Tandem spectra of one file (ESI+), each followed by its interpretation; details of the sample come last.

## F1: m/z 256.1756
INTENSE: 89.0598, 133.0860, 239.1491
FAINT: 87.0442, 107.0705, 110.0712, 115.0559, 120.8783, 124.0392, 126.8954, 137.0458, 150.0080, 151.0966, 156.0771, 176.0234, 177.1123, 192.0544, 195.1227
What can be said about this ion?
C10H22O6, seen as [M+NH4]+; assigned to pentaethylene glycol, OCCOCCOCCOCCOCCO. Likely class: Organooxygen compounds. Observed at 43 s.
Assigned peaks: m/z 89.0598 C4H9O2+ (C6H17NO4 lost) | m/z 133.0860 C6H13O3+ (C4H13NO3 lost) | m/z 151.0966 C6H15O4+ (C4H11NO2 lost) | m/z 177.1123 C8H17O4+ (C2H9NO2 lost) | m/z 195.1227 C8H19O5+ (C2H7NO lost) | m/z 239.1491 C10H23O6+ (NH3 lost)
Chance of each structure for C10H22O6 [M+NH4]+: pentaethylene glycol, OCCOCCOCCOCCOCCO: 0.91 | other: 0.09

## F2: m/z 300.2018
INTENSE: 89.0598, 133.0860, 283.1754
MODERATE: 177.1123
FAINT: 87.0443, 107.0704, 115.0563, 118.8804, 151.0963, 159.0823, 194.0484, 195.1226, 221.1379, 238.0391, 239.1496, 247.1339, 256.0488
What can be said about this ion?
C12H26O7, seen as [M+NH4]+; assigned to Hexaethylene glycol, OCCOCCOCCOCCOCCOCCO. Likely class: Organooxygen compounds. Observed at 44 s.
Assigned peaks: m/z 89.0598 C4H9O2+ | m/z 133.0860 C6H13O3+ (C6H17NO4 lost) | m/z 283.1754 C12H27O7+ (NH3 lost)
Chance of each structure for C12H26O7 [M+NH4]+: Hexaethylene glycol, OCCOCCOCCOCCOCCOCCO: 0.94 | other: 0.06

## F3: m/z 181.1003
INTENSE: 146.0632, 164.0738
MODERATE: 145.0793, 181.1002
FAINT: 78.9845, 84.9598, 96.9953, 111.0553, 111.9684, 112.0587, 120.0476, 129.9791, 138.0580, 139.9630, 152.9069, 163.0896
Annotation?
Likely formula C6H16N2O2S ([M+H]+, ion C6H17N2O2S+). Observed at 33 s.
Assigned peaks: m/z 120.0476 C4H10NOS+ (C2H7NO lost) | m/z 138.0580 C4H12NO2S+ (C2H5N lost) | m/z 145.0793 C6H13N2S+ (2 H2O lost) | m/z 146.0632 C6H12NOS+ (H2O + NH3 lost) | m/z 163.0896 C6H15N2OS+ (H2O lost) | m/z 164.0738 C6H14NO2S+ (NH3 lost) | m/z 181.1002 C6H17N2O2S+ precursor

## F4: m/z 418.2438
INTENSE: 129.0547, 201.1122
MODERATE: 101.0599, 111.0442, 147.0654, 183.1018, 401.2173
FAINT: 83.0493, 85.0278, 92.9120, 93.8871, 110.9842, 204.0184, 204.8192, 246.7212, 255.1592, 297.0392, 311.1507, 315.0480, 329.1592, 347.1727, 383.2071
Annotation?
Formula C20H32O8, ion [M+NH4]+. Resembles (AA-BD)2 cylic (O=C1CCCCC(=O)OCCCCOC(=O)CCCCC(=O)OCCCCO1) but not peak for peak; possibly an isomer. Observed at 47 s.
Assigned peaks: m/z 83.0493 C5H7O+ | m/z 101.0599 C5H9O2+ | m/z 111.0442 C6H7O2+ | m/z 129.0547 C6H9O3+ | m/z 147.0654 C6H11O4+ | m/z 183.1018 C10H15O3+ | m/z 201.1122 C10H17O4+ | m/z 255.1592 C14H23O4+ (C6H13NO4 lost) | m/z 401.2173 C20H33O8+ (NH3 lost)

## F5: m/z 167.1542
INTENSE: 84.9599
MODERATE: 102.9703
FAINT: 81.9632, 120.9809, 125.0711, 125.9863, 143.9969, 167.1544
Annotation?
No confident match or formula. Observed at 33 s.

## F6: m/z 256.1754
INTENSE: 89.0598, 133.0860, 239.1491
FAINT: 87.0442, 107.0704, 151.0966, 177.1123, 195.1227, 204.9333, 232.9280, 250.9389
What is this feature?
C10H22O6, seen as [M+NH4]+; assigned to pentaethylene glycol, OCCOCCOCCOCCOCCO. Observed at 140 s.
Assigned peaks: m/z 89.0598 C4H9O2+ (C6H17NO4 lost) | m/z 133.0860 C6H13O3+ (C4H13NO3 lost) | m/z 151.0966 C6H15O4+ (C4H11NO2 lost) | m/z 177.1123 C8H17O4+ (C2H9NO2 lost) | m/z 195.1227 C8H19O5+ (C2H7NO lost) | m/z 239.1491 C10H23O6+ (NH3 lost)
Chance of each structure for C10H22O6 [M+NH4]+: pentaethylene glycol, OCCOCCOCCOCCOCCO: 0.91 | other: 0.09

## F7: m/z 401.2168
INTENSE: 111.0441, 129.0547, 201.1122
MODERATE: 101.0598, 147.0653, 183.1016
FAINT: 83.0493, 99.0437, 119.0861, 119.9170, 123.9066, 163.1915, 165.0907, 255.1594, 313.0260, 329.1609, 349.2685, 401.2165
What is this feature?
Ion formula C20H33O8+; adduct and structure open. Likely class: Carboxylic acids and derivatives. Observed at 24 s.
Assigned peaks: m/z 83.0493 C5H7O+ | m/z 101.0598 C5H9O2+ | m/z 111.0441 C6H7O2+ | m/z 129.0547 C6H9O3+ | m/z 147.0653 C6H11O4+ | m/z 183.1016 C10H15O3+ | m/z 201.1122 C10H17O4+ | m/z 255.1594 C14H23O4+ (C6H10O4 lost) | m/z 401.2165 C20H33O8+ precursor

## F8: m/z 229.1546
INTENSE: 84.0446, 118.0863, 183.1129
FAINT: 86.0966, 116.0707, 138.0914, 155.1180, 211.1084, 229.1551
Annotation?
Best ion formula, uncertain: C11H21N2O3+. Likely class: Carboxylic acids and derivatives. Observed at 132 s.
Assigned peaks: m/z 84.0446 C4H6NO+ (C7H15NO2 lost) | m/z 86.0966 C5H12N+ (C6H9NO3 lost) | m/z 116.0707 C5H10NO2+ (C6H11NO lost) | m/z 118.0863 C5H12NO2+ (C6H9NO lost) | m/z 138.0914 C8H12NO+ (C3H9NO2 lost) | m/z 155.1180 C8H15N2O+ (C3H6O2 lost) | m/z 183.1129 C9H15N2O2+ (C2H6O lost) | m/z 229.1551 C11H21N2O3+ precursor

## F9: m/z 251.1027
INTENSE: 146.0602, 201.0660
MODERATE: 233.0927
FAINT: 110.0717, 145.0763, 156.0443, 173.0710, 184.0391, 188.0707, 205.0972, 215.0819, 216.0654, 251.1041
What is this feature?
Likely formula C12H14N2O4 ([M+H]+, ion C12H15N2O4+). Likely class: Carboxylic acids and derivatives. Observed at 66 s.
Assigned peaks: m/z 146.0602 C9H8NO+ (C3H7NO3 lost) | m/z 173.0710 C10H9N2O+ (C2H6O3 lost) | m/z 188.0707 C11H10NO2+ (CH5NO2 lost) | m/z 201.0660 C11H9N2O2+ (CH6O2 lost) | m/z 205.0972 C11H13N2O2+ (CH2O2 lost) | m/z 216.0654 C12H10NO3+ (H2O + NH3 lost) | m/z 233.0927 C12H13N2O3+ (H2O lost) | m/z 251.1041 C12H15N2O4+ precursor
Chance of each structure for C12H14N2O4 [M+H]+: COC(=O)C(N)CC1(O)C(=O)Nc2ccccc21 (in silico): 0.11 | other: 0.89

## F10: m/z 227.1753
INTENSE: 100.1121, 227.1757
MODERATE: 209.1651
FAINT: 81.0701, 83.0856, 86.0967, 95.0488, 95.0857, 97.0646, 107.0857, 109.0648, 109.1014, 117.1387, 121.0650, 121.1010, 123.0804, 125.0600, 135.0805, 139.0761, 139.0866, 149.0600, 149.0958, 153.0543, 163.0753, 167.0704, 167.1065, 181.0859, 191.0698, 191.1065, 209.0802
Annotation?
Ion formula C12H23N2O2+; adduct and structure open. Observed at 25 s.
Assigned peaks: m/z 100.1121 C6H14N+ (C6H9NO2 lost) | m/z 209.1651 C12H21N2O+ (H2O lost) | m/z 227.1757 C12H23N2O2+ precursor

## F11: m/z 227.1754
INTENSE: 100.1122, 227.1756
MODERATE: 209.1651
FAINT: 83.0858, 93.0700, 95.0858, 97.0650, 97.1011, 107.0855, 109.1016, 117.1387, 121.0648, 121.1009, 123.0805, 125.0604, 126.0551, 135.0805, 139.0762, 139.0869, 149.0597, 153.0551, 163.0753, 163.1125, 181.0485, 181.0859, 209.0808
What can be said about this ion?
Ion formula C12H23N2O2+; adduct and structure open. Observed at 3 s.
Assigned peaks: m/z 83.0858 C6H11+ (C6H12N2O2 lost) | m/z 100.1122 C6H14N+ (C6H9NO2 lost) | m/z 209.1651 C12H21N2O+ (H2O lost) | m/z 227.1756 C12H23N2O2+ precursor

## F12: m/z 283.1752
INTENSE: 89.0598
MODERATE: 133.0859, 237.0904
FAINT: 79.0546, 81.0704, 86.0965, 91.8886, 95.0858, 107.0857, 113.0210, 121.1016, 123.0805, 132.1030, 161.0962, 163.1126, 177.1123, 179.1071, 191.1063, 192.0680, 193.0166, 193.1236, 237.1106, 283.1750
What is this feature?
[M+H]+ of C12H26O7: Hexaethylene glycol, OCCOCCOCCOCCOCCOCCO, or an isomer much like it. Likely class: Organooxygen compounds. Observed at 148 s.
Assigned peaks: m/z 89.0598 C4H9O2+ (C8H18O5 lost) | m/z 95.0858 C7H11+ (C5H16O7 lost) | m/z 133.0859 C6H13O3+ (C6H14O4 lost) | m/z 177.1123 C8H17O4+ (C4H10O3 lost) | m/z 283.1750 C12H27O7+ precursor
Chance of each structure for C12H26O7 [M+H]+: Hexaethylene glycol, OCCOCCOCCOCCOCCOCCO: 0.45 | other: 0.55

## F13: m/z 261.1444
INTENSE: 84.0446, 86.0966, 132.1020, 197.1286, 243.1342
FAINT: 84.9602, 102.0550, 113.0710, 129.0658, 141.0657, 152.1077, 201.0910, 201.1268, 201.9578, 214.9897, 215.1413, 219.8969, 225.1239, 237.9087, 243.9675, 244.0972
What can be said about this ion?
Likely formula C11H20N2O5 ([M+H]+, ion C11H21N2O5+). Likely class: Carboxylic acids and derivatives. Observed at 122 s.
Assigned peaks: m/z 84.0446 C4H6NO+ (C7H15NO4 lost) | m/z 86.0966 C5H12N+ (C6H9NO5 lost) | m/z 102.0550 C4H8NO2+ (C7H13NO3 lost) | m/z 129.0658 C5H9N2O2+ (C6H12O3 lost) | m/z 132.1020 C6H14NO2+ (C5H7NO3 lost) | m/z 141.0657 C6H9N2O2+ (C5H12O3 lost) | m/z 197.1286 C10H17N2O2+ (CH2O2 + H2O lost) | m/z 225.1239 C11H17N2O3+ (2 H2O lost) | m/z 243.1342 C11H19N2O4+ (H2O lost)
Chance of each structure for C11H20N2O5 [M+H]+: Glu-Leu, CC(C)CC(NC(=O)C(N)CCC(=O)O)C(=O)O: 0.50 | glutamylisoleucine, CCC(C)C(NC(=O)C(N)CCC(=O)O)C(=O)O: 0.04 | other: 0.46

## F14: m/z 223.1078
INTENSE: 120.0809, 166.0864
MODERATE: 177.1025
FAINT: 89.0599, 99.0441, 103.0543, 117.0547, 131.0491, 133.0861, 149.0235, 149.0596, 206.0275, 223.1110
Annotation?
Neutral formula C11H14N2O3 ([M+H]+); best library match Glycyl-L-phenylalanine, SMILES NCC(=O)NC(Cc1ccccc1)C(=O)O. (Organic acids and derivatives / Carboxylic acids and derivatives). Observed at 148 s.
Assigned peaks: m/z 103.0543 C8H7+ (C3H8N2O3 lost) | m/z 120.0809 C8H10N+ phenylalanine immonium | m/z 131.0491 C9H7O+ (C2H8N2O2 lost) | m/z 149.0596 C9H9O2+ (C2H6N2O lost) | m/z 166.0864 C9H12NO2+ (C2H3NO lost) | m/z 177.1025 C10H13N2O+ (CH2O2 lost)

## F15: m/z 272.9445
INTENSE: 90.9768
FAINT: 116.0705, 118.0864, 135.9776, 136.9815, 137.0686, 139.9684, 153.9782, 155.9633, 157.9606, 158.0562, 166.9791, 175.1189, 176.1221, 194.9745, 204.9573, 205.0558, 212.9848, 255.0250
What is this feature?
Unassigned. Observed at 37 s.

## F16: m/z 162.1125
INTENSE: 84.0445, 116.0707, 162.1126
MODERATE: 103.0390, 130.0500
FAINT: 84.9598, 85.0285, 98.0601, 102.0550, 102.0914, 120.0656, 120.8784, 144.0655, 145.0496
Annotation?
Ion formula C7H16NO3+; adduct and structure open. Observed at 40 s.
Assigned peaks: m/z 84.0445 C4H6NO+ (C3H10O2 lost) | m/z 85.0285 C4H5O2+ (C3H11NO lost) | m/z 102.0550 C4H8NO2+ (C3H8O lost) | m/z 102.0914 C5H12NO+ (C2H4O2 lost) | m/z 103.0390 C4H7O3+ (C3H9N lost) | m/z 116.0707 C5H10NO2+ (C2H6O lost) | m/z 120.0656 C4H10NO3+ (C3H6 lost) | m/z 162.1126 C7H16NO3+ precursor

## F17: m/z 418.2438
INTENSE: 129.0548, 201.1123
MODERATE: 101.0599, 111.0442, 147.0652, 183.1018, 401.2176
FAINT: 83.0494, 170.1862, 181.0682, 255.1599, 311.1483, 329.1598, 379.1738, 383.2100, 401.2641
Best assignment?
Formula C20H32O8, ion [M+NH4]+. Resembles (AA-BD)2 cylic (O=C1CCCCC(=O)OCCCCOC(=O)CCCCC(=O)OCCCCO1) but not peak for peak; possibly an isomer. Observed at 75 s.
Assigned peaks: m/z 83.0494 C5H7O+ | m/z 101.0599 C5H9O2+ | m/z 111.0442 C6H7O2+ | m/z 129.0548 C6H9O3+ | m/z 147.0652 C6H11O4+ | m/z 183.1018 C10H15O3+ | m/z 201.1123 C10H17O4+ | m/z 255.1599 C14H23O4+ (C6H13NO4 lost) | m/z 401.2176 C20H33O8+ (NH3 lost)

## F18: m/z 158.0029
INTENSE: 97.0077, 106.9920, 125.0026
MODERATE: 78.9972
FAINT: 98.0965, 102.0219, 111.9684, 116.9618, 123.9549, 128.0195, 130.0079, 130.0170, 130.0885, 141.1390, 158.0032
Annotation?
Unassigned. Observed at 32 s.

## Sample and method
Source given for the study: environmental samples
Mass spectrometer: Q Exactive
Preparation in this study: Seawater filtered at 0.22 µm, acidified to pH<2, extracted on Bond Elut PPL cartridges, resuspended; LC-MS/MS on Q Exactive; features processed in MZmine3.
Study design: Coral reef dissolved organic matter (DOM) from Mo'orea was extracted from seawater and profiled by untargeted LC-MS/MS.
Setting: coral reef, Mo'orea
Material: seawater DOM (PPL extract)
Method: Q Exactive LC-MS/MS, PPL extract
Data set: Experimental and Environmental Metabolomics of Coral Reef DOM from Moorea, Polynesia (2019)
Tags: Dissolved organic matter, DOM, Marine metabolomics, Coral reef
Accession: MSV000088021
